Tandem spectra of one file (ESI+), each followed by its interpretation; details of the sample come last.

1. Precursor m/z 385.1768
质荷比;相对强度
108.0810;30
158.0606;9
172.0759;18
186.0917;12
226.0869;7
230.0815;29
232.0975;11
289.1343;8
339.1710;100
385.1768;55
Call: C21H25N2O5+; most likely C21H24N2O5 as [M+H]+. No structure assigned. (p = 0.97). Observed at 73 s.
Peaks:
- m/z 385.1768 C21H25N2O5+ precursor
- m/z 339.1710 C20H23N2O3+
- m/z 289.1343 C19H17N2O+
- m/z 232.0975 C13H14NO3+
- m/z 230.0815 C13H12NO3+
- m/z 226.0869 C14H12NO2+
- m/z 186.0917 C12H12NO+
- m/z 172.0759 C11H10NO+
- m/z 158.0606 C10H8NO+
- m/z 108.0810 C7H10N+

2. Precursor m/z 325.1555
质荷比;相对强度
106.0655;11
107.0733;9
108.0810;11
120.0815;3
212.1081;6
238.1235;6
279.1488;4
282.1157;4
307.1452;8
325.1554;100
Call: Ion formula C19H21N2O3+; adduct and structure open. (p = 0.97). Observed at 73 s.
Peaks:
- m/z 325.1554 C19H21N2O3+ precursor
- m/z 307.1452 C19H19N2O2+
- m/z 279.1488 C18H19N2O+
- m/z 238.1235 C16H16NO+
- m/z 212.1081 C14H14NO+
- m/z 120.0815 C8H10N+
- m/z 108.0810 C7H10N+
- m/z 106.0655 C7H8N+

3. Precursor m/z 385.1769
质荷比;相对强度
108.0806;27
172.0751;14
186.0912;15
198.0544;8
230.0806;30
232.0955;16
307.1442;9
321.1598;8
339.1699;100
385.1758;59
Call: C21H25N2O5+; most likely C21H24N2O5 as [M+H]+. No structure assigned. (p = 0.98). Observed at 75 s.
Peaks:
- m/z 385.1758 C21H25N2O5+ precursor
- m/z 339.1699 C20H23N2O3+
- m/z 321.1598 C20H21N2O2+
- m/z 307.1442 C19H19N2O2+
- m/z 232.0955 C13H14NO3+
- m/z 230.0806 C13H12NO3+
- m/z 198.0544 C12H8NO2+
- m/z 186.0912 C12H12NO+
- m/z 172.0751 C11H10NO+
- m/z 108.0806 C7H10N+

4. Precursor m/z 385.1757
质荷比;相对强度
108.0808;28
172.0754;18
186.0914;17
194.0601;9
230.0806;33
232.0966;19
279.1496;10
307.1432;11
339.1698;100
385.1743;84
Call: C21H25N2O5+; most likely C21H24N2O5 as [M+H]+. No structure assigned. (p = 0.99). Observed at 77 s.
Peaks:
- m/z 385.1743 C21H25N2O5+ precursor
- m/z 339.1698 C20H23N2O3+
- m/z 307.1432 C19H19N2O2+
- m/z 279.1496 C18H19N2O+
- m/z 232.0966 C13H14NO3+
- m/z 230.0806 C13H12NO3+
- m/z 194.0601 C13H8NO+
- m/z 186.0914 C12H12NO+
- m/z 172.0754 C11H10NO+
- m/z 108.0808 C7H10N+

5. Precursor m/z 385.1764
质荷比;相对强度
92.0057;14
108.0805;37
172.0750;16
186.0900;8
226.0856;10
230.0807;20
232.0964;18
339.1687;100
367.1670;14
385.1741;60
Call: C21H25N2O5+; most likely C21H24N2O5 as [M+H]+. No structure assigned. (p = 0.95). Observed at 80 s.
Peaks:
- m/z 385.1741 C21H25N2O5+ precursor
- m/z 367.1670 C21H23N2O4+
- m/z 339.1687 C20H23N2O3+
- m/z 232.0964 C13H14NO3+
- m/z 230.0807 C13H12NO3+
- m/z 226.0856 C14H12NO2+
- m/z 186.0900 C12H12NO+
- m/z 172.0750 C11H10NO+
- m/z 108.0805 C7H10N+

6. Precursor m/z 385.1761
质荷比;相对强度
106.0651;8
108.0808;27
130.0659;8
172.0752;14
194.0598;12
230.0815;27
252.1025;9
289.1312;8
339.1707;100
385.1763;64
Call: C21H25N2O5+; most likely C21H24N2O5 as [M+H]+. No structure assigned. (p = 0.98). Observed at 82 s.
Peaks:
- m/z 385.1763 C21H25N2O5+ precursor
- m/z 339.1707 C20H23N2O3+
- m/z 252.1025 C16H14NO2+
- m/z 230.0815 C13H12NO3+
- m/z 194.0598 C13H8NO+
- m/z 172.0752 C11H10NO+
- m/z 130.0659 C9H8N+
- m/z 108.0808 C7H10N+
- m/z 106.0651 C7H8N+

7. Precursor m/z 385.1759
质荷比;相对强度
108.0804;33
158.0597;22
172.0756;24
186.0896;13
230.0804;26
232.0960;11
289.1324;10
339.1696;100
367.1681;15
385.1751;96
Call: C21H25N2O5+; most likely C21H24N2O5 as [M+H]+. No structure assigned. (p = 0.98). Observed at 85 s.
Peaks:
- m/z 385.1751 C21H25N2O5+ precursor
- m/z 367.1681 C21H23N2O4+
- m/z 339.1696 C20H23N2O3+
- m/z 289.1324 C19H17N2O+
- m/z 232.0960 C13H14NO3+
- m/z 230.0804 C13H12NO3+
- m/z 186.0896 C12H12NO+
- m/z 172.0756 C11H10NO+
- m/z 158.0597 C10H8NO+
- m/z 108.0804 C7H10N+

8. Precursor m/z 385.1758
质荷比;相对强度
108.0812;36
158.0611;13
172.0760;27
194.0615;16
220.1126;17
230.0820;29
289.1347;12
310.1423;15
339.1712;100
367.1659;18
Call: C21H25N2O5+; most likely C21H24N2O5 as [M+H]+. No structure assigned. (p = 0.95). Observed at 88 s.
Peaks:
- m/z 367.1659 C21H23N2O4+
- m/z 339.1712 C20H23N2O3+
- m/z 310.1423 C19H20NO3+
- m/z 289.1347 C19H17N2O+
- m/z 230.0820 C13H12NO3+
- m/z 220.1126 C16H14N+
- m/z 194.0615 C13H8NO+
- m/z 172.0760 C11H10NO+
- m/z 158.0611 C10H8NO+
- m/z 108.0812 C7H10N+

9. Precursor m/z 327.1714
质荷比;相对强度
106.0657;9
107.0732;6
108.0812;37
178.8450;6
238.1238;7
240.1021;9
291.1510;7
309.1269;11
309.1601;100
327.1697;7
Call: C19H23N2O3+; most likely C19H22N2O3 as [M+H]+. No structure assigned. (p = 0.98). Observed at 92 s.
Peaks:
- m/z 327.1697 C19H23N2O3+ precursor
- m/z 309.1601 C19H21N2O2+
- m/z 291.1510 C19H19N2O+
- m/z 240.1021 C15H14NO2+
- m/z 238.1238 C16H16NO+
- m/z 108.0812 C7H10N+
- m/z 106.0657 C7H8N+

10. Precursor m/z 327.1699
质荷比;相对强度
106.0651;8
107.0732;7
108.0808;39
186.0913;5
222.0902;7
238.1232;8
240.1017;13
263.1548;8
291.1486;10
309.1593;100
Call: C19H23N2O3+; most likely C19H22N2O3 as [M+H]+. No structure assigned. (p = 0.97). Observed at 94 s.
Peaks:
- m/z 309.1593 C19H21N2O2+
- m/z 291.1486 C19H19N2O+
- m/z 263.1548 C18H19N2+
- m/z 240.1017 C15H14NO2+
- m/z 238.1232 C16H16NO+
- m/z 222.0902 C15H12NO+
- m/z 186.0913 C12H12NO+
- m/z 108.0808 C7H10N+
- m/z 106.0651 C7H8N+

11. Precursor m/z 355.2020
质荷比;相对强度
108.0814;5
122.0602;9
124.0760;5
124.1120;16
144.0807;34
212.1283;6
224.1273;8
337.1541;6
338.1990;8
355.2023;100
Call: Ion formula C21H27N2O3+; adduct and structure open. (p = 0.96). Observed at 97 s.
Peaks:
- m/z 355.2023 C21H27N2O3+ precursor
- m/z 224.1273 C12H18NO3+
- m/z 212.1283 C11H18NO3+
- m/z 144.0807 C10H10N+
- m/z 124.1120 C8H14N+
- m/z 124.0760 C7H10NO+
- m/z 122.0602 C7H8NO+
- m/z 108.0814 C7H10N+

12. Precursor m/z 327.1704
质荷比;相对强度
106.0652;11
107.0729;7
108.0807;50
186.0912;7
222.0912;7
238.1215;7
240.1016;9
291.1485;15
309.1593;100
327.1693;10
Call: C19H23N2O3+; most likely C19H22N2O3 as [M+H]+. No structure assigned. (p = 0.99). Observed at 97 s.
Peaks:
- m/z 327.1693 C19H23N2O3+ precursor
- m/z 309.1593 C19H21N2O2+
- m/z 291.1485 C19H19N2O+
- m/z 240.1016 C15H14NO2+
- m/z 238.1215 C16H16NO+
- m/z 222.0912 C15H12NO+
- m/z 186.0912 C12H12NO+
- m/z 108.0807 C7H10N+
- m/z 106.0652 C7H8N+

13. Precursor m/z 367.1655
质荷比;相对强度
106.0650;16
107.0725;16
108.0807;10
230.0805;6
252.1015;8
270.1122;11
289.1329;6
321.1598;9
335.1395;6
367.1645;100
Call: Ion formula C21H23N2O4+; adduct and structure open. Class: Corynanthean-type alkaloids. (p = 1.00). Observed at 98 s.
Peaks:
- m/z 367.1645 C21H23N2O4+ precursor
- m/z 335.1395 C20H19N2O3+
- m/z 321.1598 C20H21N2O2+
- m/z 289.1329 C19H17N2O+
- m/z 270.1122 C16H16NO3+
- m/z 252.1015 C16H14NO2+
- m/z 230.0805 C13H12NO3+
- m/z 108.0807 C7H10N+
- m/z 106.0650 C7H8N+

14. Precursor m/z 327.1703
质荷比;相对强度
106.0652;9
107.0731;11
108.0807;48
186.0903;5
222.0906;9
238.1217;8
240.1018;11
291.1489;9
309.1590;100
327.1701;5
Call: C19H23N2O3+; most likely C19H22N2O3 as [M+H]+. No structure assigned. (p = 0.99). Observed at 100 s.
Peaks:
- m/z 327.1701 C19H23N2O3+ precursor
- m/z 309.1590 C19H21N2O2+
- m/z 291.1489 C19H19N2O+
- m/z 240.1018 C15H14NO2+
- m/z 238.1217 C16H16NO+
- m/z 222.0906 C15H12NO+
- m/z 186.0903 C12H12NO+
- m/z 108.0807 C7H10N+
- m/z 106.0652 C7H8N+

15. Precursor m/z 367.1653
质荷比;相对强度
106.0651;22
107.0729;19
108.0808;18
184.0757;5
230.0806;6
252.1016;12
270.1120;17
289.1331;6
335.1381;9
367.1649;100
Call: Ion formula C21H23N2O4+; adduct and structure open. Class: Corynanthean-type alkaloids. (p = 1.00). Observed at 101 s.
Peaks:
- m/z 367.1649 C21H23N2O4+ precursor
- m/z 335.1381 C20H19N2O3+
- m/z 289.1331 C19H17N2O+
- m/z 270.1120 C16H16NO3+
- m/z 252.1016 C16H14NO2+
- m/z 230.0806 C13H12NO3+
- m/z 184.0757 C12H10NO+
- m/z 108.0808 C7H10N+
- m/z 106.0651 C7H8N+

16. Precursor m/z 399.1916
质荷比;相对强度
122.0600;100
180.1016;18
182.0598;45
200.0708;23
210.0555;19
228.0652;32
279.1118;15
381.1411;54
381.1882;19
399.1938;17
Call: C22H27N2O5+; most likely C22H26N2O5 as [M+H]+. No structure assigned. (p = 0.95). Observed at 101 s.
Peaks:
- m/z 399.1938 C22H27N2O5+ precursor
- m/z 279.1118 C17H15N2O2+
- m/z 228.0652 C13H10NO3+
- m/z 210.0555 C13H8NO2+
- m/z 200.0708 C12H10NO2+
- m/z 182.0598 C12H8NO+
- m/z 180.1016 C10H14NO2+
- m/z 122.0600 C7H8NO+

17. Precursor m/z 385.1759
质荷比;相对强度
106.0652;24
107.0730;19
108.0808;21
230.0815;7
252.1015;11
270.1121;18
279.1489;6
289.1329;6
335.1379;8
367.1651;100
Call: Ion formula C21H25N2O5+; adduct and structure open. (p = 1.00). Observed at 102 s.
Peaks:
- m/z 367.1651 C21H23N2O4+
- m/z 335.1379 C20H19N2O3+
- m/z 289.1329 C19H17N2O+
- m/z 279.1489 C18H19N2O+
- m/z 270.1121 C16H16NO3+
- m/z 252.1015 C16H14NO2+
- m/z 230.0815 C13H12NO3+
- m/z 108.0808 C7H10N+
- m/z 106.0652 C7H8N+

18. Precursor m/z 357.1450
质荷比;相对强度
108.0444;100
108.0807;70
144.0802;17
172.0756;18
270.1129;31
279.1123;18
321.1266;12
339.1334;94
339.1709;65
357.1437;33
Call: C19H21N2O5+ fits the precursor and fragments; [M+H]+ of C19H20N2O5. Structure not assigned. Observed at 102 s.
Peaks:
- m/z 357.1437 C19H21N2O5+ precursor
- m/z 339.1334 C19H19N2O4+
- m/z 279.1123 C17H15N2O2+
- m/z 270.1129 C16H16NO3+
- m/z 172.0756 C11H10NO+
- m/z 144.0802 C10H10N+
- m/z 108.0807 C7H10N+
- m/z 108.0444 C6H6NO+

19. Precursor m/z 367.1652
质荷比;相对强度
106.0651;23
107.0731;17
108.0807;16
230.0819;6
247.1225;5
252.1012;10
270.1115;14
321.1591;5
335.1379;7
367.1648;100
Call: Ion formula C21H23N2O4+; adduct and structure open. Class: Corynanthean-type alkaloids. (p = 1.00). Observed at 103 s.
Peaks:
- m/z 367.1648 C21H23N2O4+ precursor
- m/z 335.1379 C20H19N2O3+
- m/z 321.1591 C20H21N2O2+
- m/z 270.1115 C16H16NO3+
- m/z 252.1012 C16H14NO2+
- m/z 247.1225 C17H15N2+
- m/z 230.0819 C13H12NO3+
- m/z 108.0807 C7H10N+
- m/z 106.0651 C7H8N+

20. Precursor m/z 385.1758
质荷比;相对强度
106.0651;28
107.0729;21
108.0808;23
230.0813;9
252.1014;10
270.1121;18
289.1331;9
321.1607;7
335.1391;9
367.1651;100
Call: Ion formula C21H25N2O5+; adduct and structure open. (p = 1.00). Observed at 104 s.
Peaks:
- m/z 367.1651 C21H23N2O4+
- m/z 335.1391 C20H19N2O3+
- m/z 321.1607 C20H21N2O2+
- m/z 289.1331 C19H17N2O+
- m/z 270.1121 C16H16NO3+
- m/z 252.1014 C16H14NO2+
- m/z 230.0813 C13H12NO3+
- m/z 108.0808 C7H10N+
- m/z 106.0651 C7H8N+

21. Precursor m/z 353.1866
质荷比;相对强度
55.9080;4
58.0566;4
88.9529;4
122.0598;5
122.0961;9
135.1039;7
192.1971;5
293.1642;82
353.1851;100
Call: Ion formula C21H25N2O3+; adduct and structure open. (p = 0.91). Observed at 105 s.
Peaks:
- m/z 353.1851 C21H25N2O3+ precursor
- m/z 293.1642 C19H21N2O+
- m/z 122.0961 C8H12N+
- m/z 122.0598 C7H8NO+

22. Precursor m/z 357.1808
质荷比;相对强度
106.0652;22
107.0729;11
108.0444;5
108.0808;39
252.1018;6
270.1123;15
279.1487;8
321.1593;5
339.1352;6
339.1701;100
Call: C20H25N2O4+; most likely C20H24N2O4 as [M+H]+. No structure assigned. (p = 0.99). Observed at 105 s.
Peaks:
- m/z 339.1701 C20H23N2O3+
- m/z 321.1593 C20H21N2O2+
- m/z 279.1487 C18H19N2O+
- m/z 270.1123 C16H16NO3+
- m/z 252.1018 C16H14NO2+
- m/z 108.0808 C7H10N+
- m/z 108.0444 C6H6NO+
- m/z 106.0652 C7H8N+

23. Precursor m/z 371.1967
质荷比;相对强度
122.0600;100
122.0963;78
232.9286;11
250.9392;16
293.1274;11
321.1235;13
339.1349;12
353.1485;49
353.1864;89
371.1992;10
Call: C21H27N2O4+; most likely C21H26N2O4 as [M+H]+. No structure assigned. (p = 0.96). Observed at 105 s.
Peaks:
- m/z 371.1992 C21H27N2O4+ precursor
- m/z 353.1864 C21H25N2O3+
- m/z 293.1274 C18H17N2O2+
- m/z 122.0963 C8H12N+
- m/z 122.0600 C7H8NO+

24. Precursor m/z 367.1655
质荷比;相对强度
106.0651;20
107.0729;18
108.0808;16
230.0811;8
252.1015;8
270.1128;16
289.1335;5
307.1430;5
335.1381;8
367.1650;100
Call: Ion formula C21H23N2O4+; adduct and structure open. (p = 1.00). Observed at 106 s.
Peaks:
- m/z 367.1650 C21H23N2O4+ precursor
- m/z 335.1381 C20H19N2O3+
- m/z 307.1430 C19H19N2O2+
- m/z 289.1335 C19H17N2O+
- m/z 270.1128 C16H16NO3+
- m/z 252.1015 C16H14NO2+
- m/z 230.0811 C13H12NO3+
- m/z 108.0808 C7H10N+
- m/z 106.0651 C7H8N+

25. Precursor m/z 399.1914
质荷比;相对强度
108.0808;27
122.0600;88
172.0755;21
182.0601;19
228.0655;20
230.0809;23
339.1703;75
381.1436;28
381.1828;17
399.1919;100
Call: C22H27N2O5+; most likely C22H26N2O5 as [M+H]+. No structure assigned. (p = 0.99). Observed at 106 s.
Peaks:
- m/z 399.1919 C22H27N2O5+ precursor
- m/z 381.1828 C22H25N2O4+
- m/z 339.1703 C20H23N2O3+
- m/z 230.0809 C13H12NO3+
- m/z 228.0655 C13H10NO3+
- m/z 182.0601 C12H8NO+
- m/z 172.0755 C11H10NO+
- m/z 122.0600 C7H8NO+
- m/z 108.0808 C7H10N+

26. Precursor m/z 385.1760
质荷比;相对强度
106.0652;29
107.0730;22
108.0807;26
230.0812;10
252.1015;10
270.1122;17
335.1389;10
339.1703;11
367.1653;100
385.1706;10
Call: C21H25N2O5+; most likely C21H24N2O5 as [M+H]+. No structure assigned. (p = 1.00). Observed at 107 s.
Peaks:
- m/z 367.1653 C21H23N2O4+
- m/z 339.1703 C20H23N2O3+
- m/z 335.1389 C20H19N2O3+
- m/z 270.1122 C16H16NO3+
- m/z 252.1015 C16H14NO2+
- m/z 230.0812 C13H12NO3+
- m/z 108.0807 C7H10N+
- m/z 106.0652 C7H8N+

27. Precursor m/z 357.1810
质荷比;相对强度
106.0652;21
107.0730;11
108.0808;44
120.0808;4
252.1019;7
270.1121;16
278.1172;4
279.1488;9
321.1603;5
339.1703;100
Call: C20H25N2O4+; most likely C20H24N2O4 as [M+H]+. No structure assigned. (p = 0.99). Observed at 107 s.
Peaks:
- m/z 339.1703 C20H23N2O3+
- m/z 321.1603 C20H21N2O2+
- m/z 279.1488 C18H19N2O+
- m/z 278.1172 C18H16NO2+
- m/z 270.1121 C16H16NO3+
- m/z 252.1019 C16H14NO2+
- m/z 120.0808 C8H10N+
- m/z 108.0808 C7H10N+
- m/z 106.0652 C7H8N+

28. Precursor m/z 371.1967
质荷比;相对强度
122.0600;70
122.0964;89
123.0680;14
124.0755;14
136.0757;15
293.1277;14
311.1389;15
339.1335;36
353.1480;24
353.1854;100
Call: C21H27N2O4+; most likely C21H26N2O4 as [M+H]+. No structure assigned. (p = 0.96). Observed at 108 s.
Peaks:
- m/z 353.1854 C21H25N2O3+
- m/z 311.1389 C18H19N2O3+
- m/z 293.1277 C18H17N2O2+
- m/z 136.0757 C8H10NO+
- m/z 124.0755 C7H10NO+
- m/z 122.0964 C8H12N+
- m/z 122.0600 C7H8NO+

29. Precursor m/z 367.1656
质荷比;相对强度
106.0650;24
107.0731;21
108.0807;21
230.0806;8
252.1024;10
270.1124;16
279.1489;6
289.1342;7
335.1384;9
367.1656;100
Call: Ion formula C21H23N2O4+; adduct and structure open. Class: Corynanthean-type alkaloids. (p = 1.00). Observed at 108 s.
Peaks:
- m/z 367.1656 C21H23N2O4+ precursor
- m/z 335.1384 C20H19N2O3+
- m/z 289.1342 C19H17N2O+
- m/z 279.1489 C18H19N2O+
- m/z 270.1124 C16H16NO3+
- m/z 252.1024 C16H14NO2+
- m/z 230.0806 C13H12NO3+
- m/z 108.0807 C7H10N+
- m/z 106.0650 C7H8N+

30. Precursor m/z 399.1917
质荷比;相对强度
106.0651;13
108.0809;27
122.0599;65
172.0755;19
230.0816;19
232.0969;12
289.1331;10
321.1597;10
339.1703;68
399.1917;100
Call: C22H27N2O5+; most likely C22H26N2O5 as [M+H]+. No structure assigned. (p = 0.99). Observed at 109 s.
Peaks:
- m/z 399.1917 C22H27N2O5+ precursor
- m/z 339.1703 C20H23N2O3+
- m/z 321.1597 C20H21N2O2+
- m/z 289.1331 C19H17N2O+
- m/z 232.0969 C13H14NO3+
- m/z 230.0816 C13H12NO3+
- m/z 172.0755 C11H10NO+
- m/z 122.0599 C7H8NO+
- m/z 108.0809 C7H10N+
- m/z 106.0651 C7H8N+

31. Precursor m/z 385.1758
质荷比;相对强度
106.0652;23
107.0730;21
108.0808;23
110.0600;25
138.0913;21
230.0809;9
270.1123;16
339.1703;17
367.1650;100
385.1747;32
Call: C21H25N2O5+; most likely C21H24N2O5 as [M+H]+. No structure assigned. (p = 0.97). Observed at 109 s.
Peaks:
- m/z 385.1747 C21H25N2O5+ precursor
- m/z 367.1650 C21H23N2O4+
- m/z 339.1703 C20H23N2O3+
- m/z 270.1123 C16H16NO3+
- m/z 230.0809 C13H12NO3+
- m/z 138.0913 C8H12NO+
- m/z 110.0600 C6H8NO+
- m/z 108.0808 C7H10N+
- m/z 106.0652 C7H8N+

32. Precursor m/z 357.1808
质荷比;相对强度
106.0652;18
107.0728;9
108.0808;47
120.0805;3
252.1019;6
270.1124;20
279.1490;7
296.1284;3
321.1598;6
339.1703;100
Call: C20H25N2O4+; most likely C20H24N2O4 as [M+H]+. No structure assigned. (p = 0.99). Observed at 110 s.
Peaks:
- m/z 339.1703 C20H23N2O3+
- m/z 321.1598 C20H21N2O2+
- m/z 279.1490 C18H19N2O+
- m/z 270.1124 C16H16NO3+
- m/z 252.1019 C16H14NO2+
- m/z 108.0808 C7H10N+
- m/z 106.0652 C7H8N+

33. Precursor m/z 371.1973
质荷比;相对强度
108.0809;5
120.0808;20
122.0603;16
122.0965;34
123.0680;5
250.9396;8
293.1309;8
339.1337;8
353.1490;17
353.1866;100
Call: C21H27N2O4+; most likely C21H26N2O4 as [M+H]+. No structure assigned. (p = 0.97). Observed at 111 s.
Peaks:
- m/z 353.1866 C21H25N2O3+
- m/z 293.1309 C18H17N2O2+
- m/z 122.0965 C8H12N+
- m/z 122.0603 C7H8NO+
- m/z 120.0808 C8H10N+
- m/z 108.0809 C7H10N+

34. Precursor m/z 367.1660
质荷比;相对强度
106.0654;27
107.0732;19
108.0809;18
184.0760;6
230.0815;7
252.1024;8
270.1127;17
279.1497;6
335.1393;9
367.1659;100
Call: Ion formula C21H23N2O4+; adduct and structure open. Class: Corynanthean-type alkaloids. (p = 1.00). Observed at 111 s.
Peaks:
- m/z 367.1659 C21H23N2O4+ precursor
- m/z 335.1393 C20H19N2O3+
- m/z 279.1497 C18H19N2O+
- m/z 270.1127 C16H16NO3+
- m/z 252.1024 C16H14NO2+
- m/z 230.0815 C13H12NO3+
- m/z 184.0760 C12H10NO+
- m/z 108.0809 C7H10N+
- m/z 106.0654 C7H8N+

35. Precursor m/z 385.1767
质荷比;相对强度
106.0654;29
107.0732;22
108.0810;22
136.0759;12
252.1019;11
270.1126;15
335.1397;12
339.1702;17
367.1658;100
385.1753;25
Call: C21H25N2O5+; most likely C21H24N2O5 as [M+H]+. No structure assigned. (p = 0.98). Observed at 112 s.
Peaks:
- m/z 385.1753 C21H25N2O5+ precursor
- m/z 367.1658 C21H23N2O4+
- m/z 339.1702 C20H23N2O3+
- m/z 335.1397 C20H19N2O3+
- m/z 270.1126 C16H16NO3+
- m/z 252.1019 C16H14NO2+
- m/z 136.0759 C8H10NO+
- m/z 108.0810 C7H10N+
- m/z 106.0654 C7H8N+

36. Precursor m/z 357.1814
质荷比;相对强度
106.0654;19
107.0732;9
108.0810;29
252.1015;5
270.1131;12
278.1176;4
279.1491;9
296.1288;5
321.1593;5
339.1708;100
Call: C20H25N2O4+; most likely C20H24N2O4 as [M+H]+. No structure assigned. (p = 0.99). Observed at 112 s.
Peaks:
- m/z 339.1708 C20H23N2O3+
- m/z 321.1593 C20H21N2O2+
- m/z 296.1288 C18H18NO3+
- m/z 279.1491 C18H19N2O+
- m/z 270.1131 C16H16NO3+
- m/z 252.1015 C16H14NO2+
- m/z 108.0810 C7H10N+
- m/z 106.0654 C7H8N+

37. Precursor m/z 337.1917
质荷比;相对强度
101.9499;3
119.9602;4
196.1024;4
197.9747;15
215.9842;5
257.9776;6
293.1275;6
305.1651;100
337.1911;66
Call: Ion formula C21H25N2O2+; adduct and structure open. (p = 0.97). Observed at 113 s.
Peaks:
- m/z 337.1911 C21H25N2O2+ precursor
- m/z 305.1651 C20H21N2O+
- m/z 293.1275 C18H17N2O2+

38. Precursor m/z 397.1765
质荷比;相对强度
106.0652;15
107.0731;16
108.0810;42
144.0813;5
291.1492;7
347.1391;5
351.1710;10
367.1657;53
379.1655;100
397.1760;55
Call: C22H25N2O5+; most likely C22H24N2O5 as [M+H]+. No structure assigned. (p = 0.98). Observed at 113 s.
Peaks:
- m/z 397.1760 C22H25N2O5+ precursor
- m/z 379.1655 C22H23N2O4+
- m/z 367.1657 C21H23N2O4+
- m/z 351.1710 C21H23N2O3+
- m/z 347.1391 C21H19N2O3+
- m/z 291.1492 C19H19N2O+
- m/z 144.0813 C10H10N+
- m/z 108.0810 C7H10N+
- m/z 106.0652 C7H8N+

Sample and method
MS platform: LTQ Orbitrap
Preparation in this study: Purified compounds analysed on an LTQ Orbitrap in positive mode.
Material: purified plant natural compounds
Run type: standard
Method: LTQ Orbitrap, positive mode
Title: MSMS-Chooser-[PF077-STDS-01]
Tags: Natural Products, Plant isolated compounds
Accession: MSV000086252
